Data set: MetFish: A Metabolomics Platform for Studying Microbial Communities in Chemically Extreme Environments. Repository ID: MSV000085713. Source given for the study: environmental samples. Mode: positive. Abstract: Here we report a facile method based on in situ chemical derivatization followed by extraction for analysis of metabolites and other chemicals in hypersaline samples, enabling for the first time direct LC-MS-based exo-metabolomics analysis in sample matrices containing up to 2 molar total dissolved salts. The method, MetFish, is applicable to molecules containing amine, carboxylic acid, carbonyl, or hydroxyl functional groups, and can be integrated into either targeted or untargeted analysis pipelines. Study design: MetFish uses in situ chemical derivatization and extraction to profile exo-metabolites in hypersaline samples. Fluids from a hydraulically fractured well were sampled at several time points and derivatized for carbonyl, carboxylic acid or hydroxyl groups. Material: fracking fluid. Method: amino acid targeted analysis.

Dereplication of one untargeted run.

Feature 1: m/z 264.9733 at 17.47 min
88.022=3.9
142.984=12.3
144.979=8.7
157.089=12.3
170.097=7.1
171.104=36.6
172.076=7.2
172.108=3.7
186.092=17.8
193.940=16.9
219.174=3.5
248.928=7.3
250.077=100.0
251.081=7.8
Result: Not annotated.

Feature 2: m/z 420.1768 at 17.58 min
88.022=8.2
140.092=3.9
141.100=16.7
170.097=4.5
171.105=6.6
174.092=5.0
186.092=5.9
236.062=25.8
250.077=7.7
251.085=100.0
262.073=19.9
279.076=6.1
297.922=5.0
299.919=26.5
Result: No annotation.

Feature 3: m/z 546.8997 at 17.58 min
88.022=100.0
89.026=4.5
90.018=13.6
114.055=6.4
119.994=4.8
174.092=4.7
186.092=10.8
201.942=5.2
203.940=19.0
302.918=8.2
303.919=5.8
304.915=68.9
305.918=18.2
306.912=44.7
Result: Unassigned.

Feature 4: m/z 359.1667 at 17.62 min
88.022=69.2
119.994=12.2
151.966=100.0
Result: Unassigned.

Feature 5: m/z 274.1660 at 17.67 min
69.034=7.7 (C4H5O+)
85.066=20.9 (C5H9O+)
93.071=7.3 (C7H9+)
95.086=14.6 (C7H11+)
97.065=11.2 (C6H9O+)
99.081=49.9 (C6H11O+)
101.060=12.4 (C5H9O2+)
121.102=69.7 (C9H13+)
123.081=7.7 (C8H11O+)
125.097=15.7 (C8H13O+)
139.112=16.1 (C9H15O+)
172.116=7.2
209.939=10.3
274.166=100.0 (C13H24NO5+ (precursor))
Result: C13H24NO5+; most likely C13H20O5 as [M+NH4]+. No structure assigned. Estimated probability 0.93.

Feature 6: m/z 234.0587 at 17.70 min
88.022=2.4 (C3H6NS+)
146.097=3.8 (C10H12N+ (loss of C2O2S))
155.072=3.2
170.097=10.8
173.082=4.6
174.092=24.3
175.112=13.3
186.092=14.3 (C12H12NO+ (loss of OS))
202.087=6.6 (C12H12NO2+ (loss of S))
206.064=31.8 (C11H12NOS+ (loss of CO))
207.067=2.6
217.056=7.9 (C12H11NOS+•)
217.107=8.8
234.059=100.0 (C12H12NO2S+ (precursor))
Result: Best ion formula, uncertain: C12H12NO2S+. Estimated probability 0.84.

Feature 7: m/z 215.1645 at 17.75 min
69.071=25.1 (C5H9+)
73.066=15.8 (C4H9O+)
81.071=14.0 (C6H9+)
95.086=43.6 (C7H11+)
97.065=13.4 (C6H9O+)
101.060=12.5 (C5H9O2+)
109.102=36.8 (C8H13+)
111.045=14.1 (C6H7O2+)
111.117=16.2 (C8H15+)
121.102=19.0 (C9H13+ (loss of C3H10O3))
123.081=24.3
127.112=20.5 (C8H15O+ (loss of C4H8O2))
151.148=100.0 (C11H19+ (loss of CH2O2 + H2O))
161.133=12.9 (C12H17+ (loss of 3 H2O))
Result: C12H23O3+; most likely C12H22O3 as [M+H]+. No structure assigned. Estimated probability 0.95.

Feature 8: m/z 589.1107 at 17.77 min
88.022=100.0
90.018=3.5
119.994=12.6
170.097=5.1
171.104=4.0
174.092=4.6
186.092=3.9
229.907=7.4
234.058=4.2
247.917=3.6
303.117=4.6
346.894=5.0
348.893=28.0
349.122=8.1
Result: Unassigned.
